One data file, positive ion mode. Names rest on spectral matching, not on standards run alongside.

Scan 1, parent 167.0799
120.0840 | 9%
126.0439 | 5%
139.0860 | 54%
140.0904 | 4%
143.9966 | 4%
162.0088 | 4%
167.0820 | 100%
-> The ion is C8H11N2O2+. Elutes at 75 s.
Peaks:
- 139.0860 = C7H11N2O+ (CO lost)
- 167.0820 = C8H11N2O2+ (precursor)

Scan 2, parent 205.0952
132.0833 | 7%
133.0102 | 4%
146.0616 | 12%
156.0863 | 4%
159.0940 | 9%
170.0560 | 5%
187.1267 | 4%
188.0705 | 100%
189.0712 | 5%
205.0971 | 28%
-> Tryptophan, C11H12N2O2, [M+H]+, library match (level 2). SMILES NC(Cc1c[nH]c2ccccc12)C(=O)O Regioisomers cannot be ruled out by MS2. Compound class: Indoles and derivatives. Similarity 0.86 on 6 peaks. Elutes at 89 s.
Peaks:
- 146.0616 = C9H8NO+ (C2H5NO lost)
- 188.0705 = C11H10NO2+ (NH3 lost)
- 205.0971 = C11H13N2O2+ (precursor)

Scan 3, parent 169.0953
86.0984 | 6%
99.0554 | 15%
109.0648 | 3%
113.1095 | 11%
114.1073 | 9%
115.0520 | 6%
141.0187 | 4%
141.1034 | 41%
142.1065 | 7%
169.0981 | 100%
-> The ion is C8H13N2O2+. Elutes at 104 s.
Peaks:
- 99.0554 = C4H7N2O+ (C4H6O lost)
- 109.0648 = C7H9O+ (CH4N2O lost)
- 115.0520 = C4H7N2O2+ (C4H6 lost)
- 141.1034 = C7H13N2O+ (CO lost)
- 169.0981 = C8H13N2O2+ (precursor)

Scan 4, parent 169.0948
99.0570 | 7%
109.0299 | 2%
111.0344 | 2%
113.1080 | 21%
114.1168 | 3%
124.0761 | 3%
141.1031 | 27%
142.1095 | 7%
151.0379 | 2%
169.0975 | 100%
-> The ion is C8H13N2O2+. Elutes at 105 s.
Peaks:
- 99.0570 = C4H7N2O+ (C4H6O lost)
- 109.0299 = C6H5O2+ (C2H8N2 lost)
- 113.1080 = C6H13N2+ (C2O2 lost)
- 124.0761 = C7H10NO+ (CH3NO lost)
- 141.1031 = C7H13N2O+ (CO lost)
- 169.0975 = C8H13N2O2+ (precursor)

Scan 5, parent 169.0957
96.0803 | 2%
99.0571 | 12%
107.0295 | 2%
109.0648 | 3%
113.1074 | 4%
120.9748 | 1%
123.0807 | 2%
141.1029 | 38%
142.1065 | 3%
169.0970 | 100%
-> The ion is C8H13N2O2+. Elutes at 105 s.
Peaks:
- 96.0803 = C6H10N+ (C2H3NO2 lost)
- 99.0571 = C4H7N2O+ (C4H6O lost)
- 109.0648 = C7H9O+ (CH4N2O lost)
- 113.1074 = C6H13N2+ (C2O2 lost)
- 141.1029 = C7H13N2O+ (CO lost)
- 169.0970 = C8H13N2O2+ (precursor)

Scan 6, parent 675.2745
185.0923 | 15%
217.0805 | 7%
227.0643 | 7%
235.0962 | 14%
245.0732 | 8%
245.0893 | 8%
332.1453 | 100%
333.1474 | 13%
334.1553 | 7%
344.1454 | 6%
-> C27H43N6O14+; most likely C27H42N6O14 as [M+H]+. No structure assigned. Class: Polypeptides. Elutes at 128 s.
Peaks:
- 185.0923 = C8H13N2O3+

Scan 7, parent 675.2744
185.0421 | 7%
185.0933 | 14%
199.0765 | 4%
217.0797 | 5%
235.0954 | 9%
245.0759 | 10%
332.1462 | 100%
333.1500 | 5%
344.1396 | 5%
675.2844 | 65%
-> C27H43N6O14+; most likely C27H42N6O14 as [M+H]+. No structure assigned. Class: Polypeptides. Elutes at 129 s.
Peaks:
- 185.0933 = C8H13N2O3+
- 199.0765 = C13H11O2+
- 675.2844 = C27H43N6O14+ (precursor)

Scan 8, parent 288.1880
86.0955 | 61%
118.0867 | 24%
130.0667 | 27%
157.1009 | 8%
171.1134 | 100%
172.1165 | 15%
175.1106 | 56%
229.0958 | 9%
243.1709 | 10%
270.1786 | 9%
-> C13H26N3O4+; most likely C13H25N3O4 as [M+H]+. No structure assigned. Elutes at 142 s.
Peaks:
- 86.0955 = C5H12N+
- 118.0867 = C5H12NO2+
- 130.0667 = C9H8N+
- 157.1009 = C12H13+
- 171.1134 = C8H15N2O2+
- 243.1709 = C12H23N2O3+ (CH3NO lost)
Candidates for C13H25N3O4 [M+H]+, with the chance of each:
- Ile-Gly-Val, CCC(C)C(N)C(=O)NCC(=O)NC(C(=O)O)C(C)C (0.05)
- Leu-Gly-Val, CC(C)CC(N)C(=O)NCC(=O)NC(C(=O)O)C(C)C (0.05)
- none of these (0.90)

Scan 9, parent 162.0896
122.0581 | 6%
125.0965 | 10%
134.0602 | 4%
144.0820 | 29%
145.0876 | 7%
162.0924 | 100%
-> C10H12NO+; most likely C10H11NO as [M+H]+. No structure assigned. Elutes at 191 s.
Peaks:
- 134.0602 = C8H8NO+ (C2H4 lost)
- 144.0820 = C10H10N+ (H2O lost)
- 162.0924 = C10H12NO+ (precursor)
Candidates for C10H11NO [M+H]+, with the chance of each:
- Indole-3-ethanol, OCCc1c[nH]c2ccccc12 (0.30)
- 6-methyl-5,6-dihydro-2H-isoquinolin-1-one, CC1C=Cc2c(cc[nH]c2=O)C1 (0.06)
- 1,2-dihydropyrido[1,2-a]azepin-2-ol, OC1C=CN2C=CC=CC=C2C1 (0.03)
- none of these (0.61)

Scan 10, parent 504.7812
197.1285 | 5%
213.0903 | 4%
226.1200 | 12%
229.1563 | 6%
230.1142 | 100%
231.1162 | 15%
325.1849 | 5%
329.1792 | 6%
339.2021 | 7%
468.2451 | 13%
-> No annotation. Elutes at 197 s.

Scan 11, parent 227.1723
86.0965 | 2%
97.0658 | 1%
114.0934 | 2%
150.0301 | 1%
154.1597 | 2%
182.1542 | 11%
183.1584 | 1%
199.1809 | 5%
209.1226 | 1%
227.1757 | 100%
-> C12H23N2O2+; most likely C12H22N2O2 as [M+H]+. No structure assigned. Class: Carboxylic acids and derivatives. Elutes at 213 s.
Peaks:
- 86.0965 = C5H12N+
- 97.0658 = C6H9O+
- 154.1597 = C10H20N+ (C2H3NO2 lost)
- 182.1542 = C11H20NO+ (CH3NO lost)
- 199.1809 = C11H23N2O+ (CO lost)
- 227.1757 = C12H23N2O2+ (precursor)
Candidates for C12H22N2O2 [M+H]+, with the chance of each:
- Cyclo(L-leucyl-leucyl), CC(C)CC1NC(=O)C(CC(C)C)NC1=O (0.28)
- Cyclo-(Leu-Ile), CCC(C)C1N=C(O)C(CC(C)C)N=C1O (0.14)
- cyclo(L-isoleucyl-isoleucyl), CCC(C)C1NC(=O)C(C(C)CC)NC1=O (0.07)
- none of these (0.51)

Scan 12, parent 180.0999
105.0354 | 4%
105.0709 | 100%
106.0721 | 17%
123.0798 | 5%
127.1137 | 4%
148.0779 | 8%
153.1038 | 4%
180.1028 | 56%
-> The ion is C10H14NO2+. Elutes at 233 s.
Peaks:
- 105.0709 = C8H9+ (C2H5NO2 lost)
- 123.0798 = C8H11O+ (C2H3NO lost)
- 180.1028 = C10H14NO2+ (precursor)

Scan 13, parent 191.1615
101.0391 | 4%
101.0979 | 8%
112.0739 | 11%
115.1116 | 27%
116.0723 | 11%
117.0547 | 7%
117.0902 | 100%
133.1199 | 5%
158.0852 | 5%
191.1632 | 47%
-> C10H23O3+; most likely C10H22O3 as [M+H]+. No structure assigned. Class: Organooxygen compounds. Elutes at 234 s.
Peaks:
- 101.0979 = C6H13O+ (C4H10O2 lost)
- 115.1116 = C7H15O+ (C3H8O2 lost)
- 117.0902 = C6H13O2+ (C4H10O lost)
- 191.1632 = C10H23O3+ (precursor)

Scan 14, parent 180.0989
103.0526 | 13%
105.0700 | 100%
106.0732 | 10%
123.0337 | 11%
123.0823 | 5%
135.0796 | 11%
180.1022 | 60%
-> The ion is C10H14NO2+. Elutes at 235 s.
Peaks:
- 105.0700 = C8H9+ (C2H5NO2 lost)
- 123.0823 = C8H11O+ (C2H3NO lost)
- 135.0796 = C9H11O+ (CH3NO lost)
- 180.1022 = C10H14NO2+ (precursor)

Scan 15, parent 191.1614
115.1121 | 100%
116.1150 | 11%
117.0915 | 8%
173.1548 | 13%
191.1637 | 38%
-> C10H23O3+; most likely C10H22O3 as [M+H]+. No structure assigned. Elutes at 239 s.
Peaks:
- 115.1121 = C7H15O+ (C3H8O2 lost)
- 117.0915 = C6H13O2+ (C4H10O lost)
- 173.1548 = C10H21O2+ (H2O lost)
- 191.1637 = C10H23O3+ (precursor)
Candidates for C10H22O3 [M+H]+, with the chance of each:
- 1-(1-butoxypropan-2-yloxy)propan-2-ol, CCCCOCC(C)OCC(C)O (0.30)
- none of these (0.70)

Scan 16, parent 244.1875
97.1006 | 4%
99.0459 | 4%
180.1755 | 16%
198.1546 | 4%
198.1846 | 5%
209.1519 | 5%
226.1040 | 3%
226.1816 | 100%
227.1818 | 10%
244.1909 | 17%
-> C13H26NO3+; most likely C13H25NO3 as [M+H]+. No structure assigned. Elutes at 253 s.
Peaks:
- 99.0459 = C5H7O2+
- 180.1755 = C12H22N+ (CH2O2 + H2O lost)
- 198.1846 = C12H24NO+ (CH2O2 lost)
- 209.1519 = C13H21O2+ (H2O + NH3 lost)
- 226.1816 = C13H24NO2+ (H2O lost)
- 244.1909 = C13H26NO3+ (precursor)

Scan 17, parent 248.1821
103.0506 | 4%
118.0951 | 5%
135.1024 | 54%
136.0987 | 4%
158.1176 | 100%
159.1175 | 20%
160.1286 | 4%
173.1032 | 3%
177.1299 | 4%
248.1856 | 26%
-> C12H26NO4+; most likely C12H25NO4 as [M+H]+. No structure assigned. Class: Carboxylic acids and derivatives. Elutes at 262 s.
Peaks:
- 135.1024 = C6H15O3+
- 158.1176 = C8H16NO2+ (C4H10O2 lost)
- 159.1175 = C12H15+ (H11NO4 lost)
- 248.1856 = C12H26NO4+ (precursor)

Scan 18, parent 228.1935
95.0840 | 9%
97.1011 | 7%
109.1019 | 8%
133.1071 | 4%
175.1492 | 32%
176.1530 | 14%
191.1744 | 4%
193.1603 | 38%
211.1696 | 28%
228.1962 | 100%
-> The ion is C13H26NO2+. Elutes at 275 s.
Peaks:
- 97.1011 = C7H13+
- 109.1019 = C8H13+
- 175.1492 = C13H19+ (2 H2O + NH3 lost)
- 193.1603 = C13H21O+ (H2O + NH3 lost)
- 211.1696 = C13H23O2+ (NH3 lost)
- 228.1962 = C13H26NO2+ (precursor)

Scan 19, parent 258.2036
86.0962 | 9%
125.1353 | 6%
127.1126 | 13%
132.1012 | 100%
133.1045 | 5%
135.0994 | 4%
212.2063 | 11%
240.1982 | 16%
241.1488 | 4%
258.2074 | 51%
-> C14H28NO3+; most likely C14H27NO3 as [M+H]+. No structure assigned. Class: Carboxylic acids and derivatives. Elutes at 302 s.
Peaks:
- 86.0962 = C5H12N+
- 127.1126 = C8H15O+
- 132.1012 = C6H14NO2+
- 240.1982 = C14H26NO2+ (H2O lost)
- 258.2074 = C14H28NO3+ (precursor)
Candidates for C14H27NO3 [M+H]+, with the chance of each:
- Leu-C8:0, CCCCCCCC(=O)NC(CC(C)C)C(=O)O (0.14)
- 3-methyl-2-(octanoylamino)pentanoic acid, CCCCCCCC(=O)NC(C(=O)O)C(C)CC (in silico) (0.06)
- none of these (0.80)

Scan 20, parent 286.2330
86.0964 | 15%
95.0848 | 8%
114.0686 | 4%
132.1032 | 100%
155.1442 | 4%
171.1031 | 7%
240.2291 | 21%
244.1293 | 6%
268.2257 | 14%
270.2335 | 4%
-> C16H32NO3+; most likely C16H31NO3 as [M+H]+. No structure assigned. Class: Carboxylic acids and derivatives. Elutes at 344 s.
Peaks:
- 86.0964 = C5H12N+
- 95.0848 = C7H11+
- 132.1032 = C6H14NO2+
- 155.1442 = C10H19O+
- 171.1031 = C9H15O3+
- 268.2257 = C16H30NO2+ (H2O lost)

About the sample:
Acquired on: maXis
Preparation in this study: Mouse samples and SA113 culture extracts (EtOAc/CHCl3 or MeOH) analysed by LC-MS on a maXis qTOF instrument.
This injection: run type: medium control; strain: SA113; extract: ethyl acetate/chloroform
Title: Staphylococcus aureus SA113 - Mice atopic dermatitis experiments
Keywords: atopic dermatitis, Staphylococcus aureus
